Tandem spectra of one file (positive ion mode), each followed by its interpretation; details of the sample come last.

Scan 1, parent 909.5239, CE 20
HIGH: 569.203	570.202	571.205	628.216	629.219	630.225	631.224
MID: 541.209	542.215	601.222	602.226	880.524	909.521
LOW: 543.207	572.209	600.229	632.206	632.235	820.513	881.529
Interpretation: Unknown. Retention time: 4.7 min.

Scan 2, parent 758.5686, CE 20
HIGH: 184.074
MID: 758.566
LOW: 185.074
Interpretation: Level 3: PC 34:2 | C42H80NO8P | [M+H]+. Sum composition; the individual chains are not resolved. Retention time: 4.7 min.

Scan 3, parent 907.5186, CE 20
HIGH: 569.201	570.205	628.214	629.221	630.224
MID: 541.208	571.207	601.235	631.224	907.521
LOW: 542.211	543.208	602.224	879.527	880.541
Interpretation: Unassigned. Retention time: 4.7 min.

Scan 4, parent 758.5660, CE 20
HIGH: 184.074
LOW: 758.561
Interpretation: Lipid: PC 34:2 (C42H80NO8P, [M+H]+). Only the total of carbons and double bonds is known. Retention time: 4.8 min.

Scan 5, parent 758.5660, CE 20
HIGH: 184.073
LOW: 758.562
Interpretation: Fragments are those of a phosphatidylcholine. Mass fits PC 34:2, C42H80NO8P, as [M+H]+. Retention time: 4.8 min.
Annotated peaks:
758.562 C42H81NO8P+ precursor
184.073 C5H15NO4P+

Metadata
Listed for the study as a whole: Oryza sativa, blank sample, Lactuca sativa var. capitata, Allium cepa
Acquired on: Waters Xevo G2 Q-Tof
Sample: growth med: soil (promix and vermiculite); organism: Arachis hypogaea; tissue: leaf, stem
Project: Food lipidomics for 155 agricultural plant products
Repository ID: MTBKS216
